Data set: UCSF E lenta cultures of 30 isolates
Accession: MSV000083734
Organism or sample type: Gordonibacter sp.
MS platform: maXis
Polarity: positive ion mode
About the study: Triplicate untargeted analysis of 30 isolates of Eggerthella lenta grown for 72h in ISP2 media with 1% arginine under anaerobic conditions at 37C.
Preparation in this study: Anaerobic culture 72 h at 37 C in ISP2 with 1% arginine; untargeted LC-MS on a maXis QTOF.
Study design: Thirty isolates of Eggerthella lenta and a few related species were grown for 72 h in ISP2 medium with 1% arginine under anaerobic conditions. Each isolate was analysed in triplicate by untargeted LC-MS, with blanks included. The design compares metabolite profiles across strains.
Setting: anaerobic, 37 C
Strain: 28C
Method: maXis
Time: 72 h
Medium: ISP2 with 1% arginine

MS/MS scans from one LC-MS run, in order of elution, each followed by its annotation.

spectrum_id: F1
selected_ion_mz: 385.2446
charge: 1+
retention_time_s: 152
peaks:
- [229.1553, 999, "C11H21N2O3+ (C7H12N2O2 lost)"]
- [215.1392, 571, "C10H19N2O3+ (C8H14N2O2 lost)"]
- [155.0819, 287, "C7H11N2O2+"]
- [127.0864, 279, "C6H11N2O+"]
- [86.0963, 199, "C5H12N+"]
- [129.1026, 157, "C6H13N2O+"]
- [268.1656, 136, "C13H22N3O3+ (C5H11NO2 lost)"]
- [286.1765, 125, "C13H24N3O4+ (C5H9NO lost)"]
- [120.0802, 103, "C8H10N+"]
- [230.1588, 100]
- [385.2444, 96, "precursor"]
- [143.1186, 71, "C7H15N2O+"]
- [84.0802, 59, "C5H10N+"]
- [216.1418, 57]
- [240.1708, 56, "C12H22N3O2+ (C6H11NO3 lost)"]
- [110.0704, 40]
- [157.0970, 39]
- [183.1495, 39]
- [169.1312, 39]
- [201.1234, 36]
- [116.0704, 31]
- [269.1680, 29]
- [339.2422, 27]
- [207.1147, 26]
- [156.0825, 25]
- [226.1535, 25]
- [84.0436, 24]
- [254.1467, 24]
Call: C18H33N4O5+; most likely C18H32N4O5 as [M+H]+. No structure assigned. Likely class: Polypeptides.
Ranked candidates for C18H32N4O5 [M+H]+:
  0.09 CC(C)CC(N)C(=O)NCC(=O)N1CCCC1C(=O)NC(C(=O)O)C(C)C (in silico)
  0.06 CCC(C)C(N)C(=O)NCC(=O)N1CCCC1C(=O)NC(C(=O)O)C(C)C (in silico)
  0.85 something else

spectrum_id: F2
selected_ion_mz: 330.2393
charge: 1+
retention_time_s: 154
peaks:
- [173.1286, 999, "C8H17N2O2+ (C8H15NO2 lost)"]
- [86.0961, 956, "C5H12N+"]
- [201.1238, 524, "C9H17N2O3+ (C7H15NO lost)"]
- [120.0809, 258, "C8H10N+"]
- [185.1642, 191, "C10H21N2O+ (C6H11NO3 lost)"]
- [136.0630, 183, "C7H8N2O+•"]
- [213.1609, 181, "C11H21N2O2+ (C5H11NO2 lost)"]
- [219.1345, 176, "C9H19N2O4+ (C7H13N lost)"]
- [171.1492, 145, "C9H19N2O+ (C7H13NO3 lost)"]
- [132.1004, 109]
- [199.1448, 102, "C10H19N2O2+ (C6H13NO2 lost)"]
- [128.1084, 76]
- [84.0802, 74, "C5H10N+"]
- [129.1011, 65]
- [174.1331, 56]
- [130.0653, 55, "C9H8N+"]
- [110.0716, 51, "C5H8N3+"]
- [188.0711, 48]
- [183.0925, 44]
- [156.0779, 42, "C6H10N3O2+ (C10H22O2 lost)"]
- [84.0462, 36]
- [227.1734, 35]
- [142.0640, 35]
- [231.1700, 35]
- [97.0291, 34]
- [87.0985, 34]
- [158.0963, 33]
- [204.1230, 32]
Call: C16H32N3O4+; most likely C16H31N3O4 as [M+H]+. No structure assigned.
Ranked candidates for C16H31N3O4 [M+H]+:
  0.08 Leu-Val-Val, CC(C)CC(N)C(=O)NC(C(=O)NC(C(=O)O)C(C)C)C(C)C
  0.04 Ile-Val-Val, CCC(C)C(N)C(=O)NC(C(=O)NC(C(=O)O)C(C)C)C(C)C
  0.88 something else

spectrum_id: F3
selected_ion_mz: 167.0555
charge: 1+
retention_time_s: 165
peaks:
- [149.0449, 999, "C5H9O5+ (H2O lost)"]
- [167.0556, 543, "precursor"]
- [133.0130, 435, "C4H5O5+ (CH6O lost)"]
- [151.0236, 370, "C4H7O6+ (CH4 lost)"]
- [150.0456, 103]
- [134.0135, 64]
- [115.0025, 44, "C4H3O4+ (CH8O2 lost)"]
- [152.0238, 23]
- [75.0260, 22]
Call: The ion is C5H11O6+. Another ion of the same compound would help confirm this.

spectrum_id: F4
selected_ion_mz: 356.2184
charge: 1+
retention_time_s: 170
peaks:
- [86.0963, 999, "C5H12N+"]
- [132.1021, 952, "C6H14NO2+"]
- [197.1283, 435, "C10H17N2O2+ (C7H13NO3 lost)"]
- [84.0443, 178, "C4H6NO+"]
- [225.1237, 90, "C11H17N2O3+ (C6H13NO2 lost)"]
- [133.1046, 76]
- [87.0987, 60]
- [245.1834, 50]
- [197.1660, 46, "C11H21N2O+ (C6H9NO4 lost)"]
- [141.0659, 37]
- [198.1310, 30]
- [129.0653, 26]
Call: The ion is C17H30N3O5+.

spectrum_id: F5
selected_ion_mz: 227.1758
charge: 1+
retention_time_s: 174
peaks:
- [227.1758, 999, "precursor"]
- [86.0961, 506, "C5H12N+ (C7H11NO2 lost)"]
- [154.1590, 165, "C10H20N+ (C2H3NO2 lost)"]
- [199.1810, 149, "C11H23N2O+ (CO lost)"]
- [182.1541, 117, "C11H20NO+ (CH3NO lost)"]
- [114.0907, 88, "C6H12NO+ (C6H11NO lost)"]
- [208.0325, 63]
- [210.0142, 26]
- [87.0998, 24]
- [155.1634, 21]
- [209.0244, 19]
- [192.0016, 19]
- [115.0958, 17]
- [183.1616, 15]
- [98.0980, 15]
- [84.0809, 14]
- [173.0455, 14]
- [116.0714, 13]
- [200.1824, 12]
- [192.9886, 12]
- [140.0474, 12]
- [125.1077, 12]
- [167.0631, 10]
- [209.0033, 10]
Call: C12H23N2O2+; most likely C12H22N2O2 as [M+H]+. No structure assigned. Likely class: Carboxylic acids and derivatives.
Ranked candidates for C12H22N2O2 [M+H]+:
  0.51 Cyclo(L-leucyl-leucyl), CC(C)CC1NC(=O)C(CC(C)C)NC1=O
  0.04 Cyclo-(Leu-Ile), CCC(C)C1N=C(O)C(CC(C)C)N=C1O
  0.45 something else

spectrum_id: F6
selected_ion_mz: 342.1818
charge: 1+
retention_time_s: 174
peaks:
- [314.1862, 999, "C18H24N3O2+ (CO lost)"]
- [215.0823, 482, "C12H11N2O2+ (C7H13NO lost)"]
- [169.0758, 340, "C11H9N2+ (C8H15NO3 lost)"]
- [156.0797, 322]
- [325.1245, 269]
- [315.1861, 261]
- [168.0798, 217]
- [86.0969, 207, "C5H12N+"]
- [342.1775, 204]
- [183.0915, 203, "C12H11N2+ (C7H13NO3 lost)"]
- [229.0981, 199, "C13H13N2O2+ (C6H11NO lost)"]
- [130.0655, 162, "C9H8N+"]
- [188.0710, 132, "C11H10NO2+ (C8H14N2O lost)"]
- [100.1110, 117]
- [183.0629, 116]
- [110.0977, 108, "C7H12N+"]
- [144.0789, 107]
- [217.1007, 106, "C17H13+ (C2H11N3O3 lost)"]
- [203.0802, 95]
- [157.0834, 92]
- [145.0766, 91, "C9H9N2+ (C10H15NO3 lost)"]
- [98.0956, 90]
- [128.0619, 88]
- [296.1709, 87]
- [297.1581, 86]
- [170.0584, 82]
- [154.0645, 77, "C11H8N+ (C8H16N2O3 lost)"]
- [131.0674, 72]
Call: C19H24N3O3+; most likely C19H23N3O3 as [M+H]+. No structure assigned.

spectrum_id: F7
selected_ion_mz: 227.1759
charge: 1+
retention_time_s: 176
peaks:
- [227.1765, 999, "precursor"]
- [86.0958, 364, "C5H12N+ (C7H11NO2 lost)"]
- [182.1543, 169, "C11H20NO+ (CH3NO lost)"]
- [199.1812, 93, "C11H23N2O+ (CO lost)"]
- [154.1580, 85]
- [114.0916, 74, "C6H12NO+ (C6H11NO lost)"]
- [200.1847, 29]
- [98.0943, 25]
- [97.0644, 23, "C6H9O+ (C6H14N2O lost)"]
- [183.1592, 19]
- [182.1272, 18]
- [87.0547, 17, "C3H7N2O+ (C9H16O lost)"]
- [181.1227, 15, "C11H17O2+ (CH6N2 lost)"]
- [87.0983, 14]
- [116.0723, 13]
- [208.0302, 13]
- [171.1178, 13]
- [83.0942, 13]
- [86.0210, 13]
- [137.0865, 12]
- [124.0051, 12]
- [116.0442, 11]
- [225.0506, 10]
- [181.1712, 10]
- [147.1177, 10]
- [141.0671, 9]
- [193.8206, 9]
- [110.0810, 9]
Call: C12H23N2O2+; most likely C12H22N2O2 as [M+H]+. No structure assigned. Likely class: Carboxylic acids and derivatives.
Ranked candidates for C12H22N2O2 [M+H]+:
  0.51 Cyclo(L-leucyl-leucyl), CC(C)CC1NC(=O)C(CC(C)C)NC1=O
  0.04 Cyclo-(Leu-Ile), CCC(C)C1N=C(O)C(CC(C)C)N=C1O
  0.45 something else

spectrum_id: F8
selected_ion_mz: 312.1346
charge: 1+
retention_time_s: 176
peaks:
- [312.1366, 999, "precursor"]
- [295.1071, 532, "C17H15N2O3+ (NH3 lost)"]
- [156.0796, 311]
- [180.0798, 147]
- [188.0699, 135, "C11H10NO2+ (C6H8N2O lost)"]
- [129.0707, 123, "C10H9+ (C7H9N3O3 lost)"]
- [194.0967, 115, "C14H12N+ (C3H6N2O3 lost)"]
- [167.0739, 102, "C12H9N+•"]
- [157.0851, 82]
- [168.0804, 78, "C12H10N+ (C5H8N2O3 lost)"]
- [146.0596, 74, "C9H8NO+ (C8H10N2O2 lost)"]
- [130.0654, 72, "C9H8N+ (C8H10N2O3 lost)"]
- [296.1109, 66]
- [120.0804, 62, "C8H10N+ (C9H8N2O3 lost)"]
- [128.0642, 61]
- [154.0665, 59]
- [195.0923, 54, "C13H11N2+ (C4H7NO3 lost)"]
- [266.1294, 51, "C16H16N3O+ (CH2O2 lost)"]
- [118.0643, 50, "C8H8N+ (C9H10N2O3 lost)"]
- [222.0899, 49]
- [144.0827, 47]
- [269.1393, 45]
- [221.1061, 45]
- [206.0928, 39, "C10H12N3O2+ (C7H6O lost)"]
- [193.0896, 38]
- [143.0712, 37, "C7H11O3+ (C10H7N3 lost)"]
- [182.0960, 35, "C13H12N+ (C4H6N2O3 lost)"]
- [214.0851, 35]
Call: The ion is C17H18N3O3+.

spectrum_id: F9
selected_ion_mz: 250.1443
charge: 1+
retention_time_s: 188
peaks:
- [166.0865, 999, "C9H12NO2+ (C5H8O lost)"]
- [120.0810, 861, "C8H10N+ (C6H10O3 lost)"]
- [85.0642, 161, "C5H9O+ (C9H11NO2 lost)"]
- [167.0926, 141]
- [103.0553, 57, "C8H7+ (C6H13NO3 lost)"]
- [193.0846, 52]
- [149.0573, 44]
- [107.0515, 44]
- [205.1366, 38]
- [167.1178, 32]
- [161.0550, 30]
- [204.9993, 30]
- [250.1457, 28, "precursor"]
- [177.1330, 28]
- [204.0661, 27]
- [179.1065, 26]
- [176.1458, 25]
- [203.1078, 25]
- [227.0492, 25]
- [84.0809, 24]
- [135.0884, 24]
- [143.0857, 24]
- [121.1021, 24]
- [156.0601, 23]
- [86.0963, 22]
- [194.9866, 22]
- [195.1142, 21]
- [248.1285, 21]
Call: The ion is C14H20NO3+. Likely class: Carboxylic acids and derivatives.

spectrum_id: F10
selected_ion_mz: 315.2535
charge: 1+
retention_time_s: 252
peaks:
- [279.2331, 999, "C18H31O2+ (2 H2O lost)"]
- [113.0956, 231, "C7H13O+"]
- [137.1328, 186, "C10H17+ (C8H18O4 lost)"]
- [81.0698, 185, "C6H9+"]
- [95.0871, 146]
- [163.1456, 136]
- [99.0797, 134, "C6H11O+"]
- [97.1011, 120, "C7H13+"]
- [109.1005, 118, "C8H13+"]
- [280.2281, 112]
- [133.1020, 109, "C10H13+ (C8H22O4 lost)"]
- [261.2230, 101, "C18H29O+ (3 H2O lost)"]
- [163.1138, 90]
- [173.1305, 89]
- [297.2412, 86, "C18H33O3+ (H2O lost)"]
- [223.0661, 77]
- [85.1005, 75, "C6H13+"]
- [145.1014, 71, "C11H13+ (C7H22O4 lost)"]
- [147.1196, 71]
- [123.1159, 68]
- [119.0815, 67]
- [209.1556, 62]
- [121.1007, 61, "C9H13+ (C9H22O4 lost)"]
- [130.0300, 56]
- [83.0855, 54, "C6H11+"]
- [91.0571, 53]
- [165.1298, 53]
- [93.0714, 51]
Call: C18H35O4+; most likely C18H34O4 as [M+H]+. No structure assigned.
Ranked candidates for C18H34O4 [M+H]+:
  0.10 18-hydroxy-(9,10)-epoxy-octadecanoate, O=C(O)CCCCCCCC1OC1CCCCCCCCO
  0.90 something else

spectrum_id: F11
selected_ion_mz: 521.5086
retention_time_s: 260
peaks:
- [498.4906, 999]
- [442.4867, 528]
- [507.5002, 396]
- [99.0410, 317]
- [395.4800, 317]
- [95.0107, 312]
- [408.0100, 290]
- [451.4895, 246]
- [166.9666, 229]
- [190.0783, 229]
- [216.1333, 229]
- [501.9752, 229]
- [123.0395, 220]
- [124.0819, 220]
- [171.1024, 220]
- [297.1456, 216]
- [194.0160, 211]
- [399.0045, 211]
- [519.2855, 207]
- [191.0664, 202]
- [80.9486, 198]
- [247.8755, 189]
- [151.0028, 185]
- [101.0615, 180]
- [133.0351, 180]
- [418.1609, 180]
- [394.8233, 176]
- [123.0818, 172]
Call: No annotation.

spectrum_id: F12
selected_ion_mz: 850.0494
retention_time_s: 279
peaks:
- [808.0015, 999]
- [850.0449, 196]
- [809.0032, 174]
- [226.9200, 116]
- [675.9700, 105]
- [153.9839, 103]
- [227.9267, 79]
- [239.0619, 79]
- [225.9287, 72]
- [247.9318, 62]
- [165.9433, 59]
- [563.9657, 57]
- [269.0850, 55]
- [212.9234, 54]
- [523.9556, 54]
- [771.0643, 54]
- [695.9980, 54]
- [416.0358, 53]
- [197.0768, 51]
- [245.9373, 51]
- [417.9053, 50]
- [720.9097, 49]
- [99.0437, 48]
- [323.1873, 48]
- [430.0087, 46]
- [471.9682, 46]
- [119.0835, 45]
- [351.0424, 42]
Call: Unassigned.

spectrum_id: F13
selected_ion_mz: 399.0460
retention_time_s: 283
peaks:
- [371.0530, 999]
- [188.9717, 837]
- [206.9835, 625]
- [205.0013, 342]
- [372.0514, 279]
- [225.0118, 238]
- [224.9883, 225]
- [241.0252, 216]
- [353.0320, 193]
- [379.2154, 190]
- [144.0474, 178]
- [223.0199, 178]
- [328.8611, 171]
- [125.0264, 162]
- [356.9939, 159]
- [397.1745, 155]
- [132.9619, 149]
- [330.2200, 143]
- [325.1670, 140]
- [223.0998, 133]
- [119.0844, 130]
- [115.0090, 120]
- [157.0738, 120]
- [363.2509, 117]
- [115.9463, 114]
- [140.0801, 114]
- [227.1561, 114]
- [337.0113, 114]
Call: Unassigned.

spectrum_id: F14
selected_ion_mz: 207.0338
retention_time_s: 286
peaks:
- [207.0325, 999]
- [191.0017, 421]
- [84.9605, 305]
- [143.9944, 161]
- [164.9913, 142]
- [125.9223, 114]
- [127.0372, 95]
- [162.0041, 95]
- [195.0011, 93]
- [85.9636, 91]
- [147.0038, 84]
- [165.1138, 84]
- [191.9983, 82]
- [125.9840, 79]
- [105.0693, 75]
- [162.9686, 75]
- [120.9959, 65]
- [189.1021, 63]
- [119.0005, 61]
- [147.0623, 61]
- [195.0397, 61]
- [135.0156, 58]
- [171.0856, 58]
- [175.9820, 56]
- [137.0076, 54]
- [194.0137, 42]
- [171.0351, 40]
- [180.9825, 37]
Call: No annotation.

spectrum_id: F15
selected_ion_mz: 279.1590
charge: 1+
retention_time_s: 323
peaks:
- [149.0229, 999, "C8H5O3+ (C8H18O lost)"]
- [192.0645, 88]
- [150.0248, 86]
- [178.8891, 86]
- [203.0762, 84]
- [222.1248, 82]
- [165.0585, 77]
- [144.0925, 75]
- [167.0342, 75, "C8H7O4+ (C8H16 lost)"]
- [223.1034, 73]
- [97.1029, 71]
- [116.0627, 71]
- [155.0298, 71]
- [203.0159, 71]
- [225.0414, 69]
- [121.0297, 67]
- [248.9852, 67]
- [117.0836, 65]
- [135.0811, 65, "C9H11O+ (C7H12O3 lost)"]
- [201.0528, 65]
- [210.0101, 62]
- [277.1382, 62]
- [121.9976, 58]
- [257.1487, 58]
- [266.9962, 58]
- [107.0836, 56]
- [143.0009, 56]
- [191.0016, 56]
Call: C16H23O4+; most likely C16H22O4 as [M+H]+. No structure assigned. Likely class: Benzene and substituted derivatives.
Ranked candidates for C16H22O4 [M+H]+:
  0.07 Diisobutyl phthalate, CC(C)COC(=O)c1ccccc1C(=O)OCC(C)C
  0.04 di-sec-butyl phthalate, CCC(C)OC(=O)c1ccccc1C(=O)OC(C)CC
  0.89 something else

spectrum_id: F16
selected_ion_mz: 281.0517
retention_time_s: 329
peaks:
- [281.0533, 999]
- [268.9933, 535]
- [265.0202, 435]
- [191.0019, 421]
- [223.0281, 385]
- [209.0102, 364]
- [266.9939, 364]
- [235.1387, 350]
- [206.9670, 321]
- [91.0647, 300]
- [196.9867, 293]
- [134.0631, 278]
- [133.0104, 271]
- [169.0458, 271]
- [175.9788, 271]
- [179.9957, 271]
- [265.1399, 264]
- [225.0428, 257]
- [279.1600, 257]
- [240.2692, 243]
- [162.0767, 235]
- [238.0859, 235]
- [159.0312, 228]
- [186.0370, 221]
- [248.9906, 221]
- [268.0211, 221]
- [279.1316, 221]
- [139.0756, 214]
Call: Unassigned.

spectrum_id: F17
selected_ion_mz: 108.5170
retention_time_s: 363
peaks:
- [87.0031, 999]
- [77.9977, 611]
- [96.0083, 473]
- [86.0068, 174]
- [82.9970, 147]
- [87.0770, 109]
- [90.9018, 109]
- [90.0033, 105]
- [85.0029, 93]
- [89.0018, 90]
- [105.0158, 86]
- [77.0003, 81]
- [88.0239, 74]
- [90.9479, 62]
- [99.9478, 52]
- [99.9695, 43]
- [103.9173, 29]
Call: Unknown.

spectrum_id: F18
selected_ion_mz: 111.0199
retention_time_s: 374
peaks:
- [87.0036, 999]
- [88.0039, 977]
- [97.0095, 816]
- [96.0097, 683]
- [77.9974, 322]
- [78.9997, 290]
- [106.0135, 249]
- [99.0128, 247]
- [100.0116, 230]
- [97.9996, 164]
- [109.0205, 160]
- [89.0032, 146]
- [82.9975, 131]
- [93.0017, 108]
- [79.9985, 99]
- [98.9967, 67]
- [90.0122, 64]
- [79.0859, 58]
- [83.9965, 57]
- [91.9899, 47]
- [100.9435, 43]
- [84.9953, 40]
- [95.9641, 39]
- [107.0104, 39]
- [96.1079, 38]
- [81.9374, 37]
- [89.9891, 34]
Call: No confident match or formula.

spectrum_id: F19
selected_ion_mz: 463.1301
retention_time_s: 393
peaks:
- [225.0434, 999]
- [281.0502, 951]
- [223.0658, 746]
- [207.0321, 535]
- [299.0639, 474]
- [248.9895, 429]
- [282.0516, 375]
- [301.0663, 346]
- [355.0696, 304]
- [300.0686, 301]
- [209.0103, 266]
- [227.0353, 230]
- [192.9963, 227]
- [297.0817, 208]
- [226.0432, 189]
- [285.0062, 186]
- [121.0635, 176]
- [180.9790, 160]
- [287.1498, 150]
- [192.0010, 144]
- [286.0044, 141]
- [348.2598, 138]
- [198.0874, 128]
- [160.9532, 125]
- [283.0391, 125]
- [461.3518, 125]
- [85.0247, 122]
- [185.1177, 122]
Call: No confident match or formula.

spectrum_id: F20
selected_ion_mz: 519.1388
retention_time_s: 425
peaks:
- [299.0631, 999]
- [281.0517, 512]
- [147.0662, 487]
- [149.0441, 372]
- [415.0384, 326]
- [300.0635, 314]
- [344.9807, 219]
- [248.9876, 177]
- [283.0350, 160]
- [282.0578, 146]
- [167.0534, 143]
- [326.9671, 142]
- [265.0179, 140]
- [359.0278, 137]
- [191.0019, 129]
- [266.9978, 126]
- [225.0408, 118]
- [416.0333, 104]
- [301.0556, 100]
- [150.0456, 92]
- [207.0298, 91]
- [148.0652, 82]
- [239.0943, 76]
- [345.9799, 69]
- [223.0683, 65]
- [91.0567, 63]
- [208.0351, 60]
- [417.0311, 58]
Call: No annotation.

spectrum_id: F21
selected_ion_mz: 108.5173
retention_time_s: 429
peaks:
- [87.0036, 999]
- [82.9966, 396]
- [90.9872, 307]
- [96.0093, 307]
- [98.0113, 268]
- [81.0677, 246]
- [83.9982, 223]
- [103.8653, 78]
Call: No confident match or formula.

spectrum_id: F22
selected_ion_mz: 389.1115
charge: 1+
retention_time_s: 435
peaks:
- [223.0668, 999]
- [225.0448, 716]
- [207.0346, 639]
- [190.9985, 360]
- [248.9865, 310]
- [299.0581, 276]
- [209.0138, 186]
- [149.0423, 161]
- [387.1964, 156]
- [196.9762, 150]
- [208.0320, 147]
- [297.0880, 147, "C19H12F3+ (CH4N2O3 lost)"]
- [266.9954, 145]
- [255.1213, 143]
- [99.0842, 129]
- [121.1052, 129]
- [165.0590, 113]
- [189.0019, 102]
- [263.1604, 102]
- [91.0539, 97, "C7H7+"]
- [167.0544, 97]
- [281.0507, 97]
- [341.3734, 97]
- [162.9671, 95]
- [178.9995, 95]
- [283.0347, 95, "C12H6F3N2O3+ (C8H10 lost)"]
- [224.0438, 93]
- [161.0791, 91]
Call: The ion is C20H16F3N2O3+.
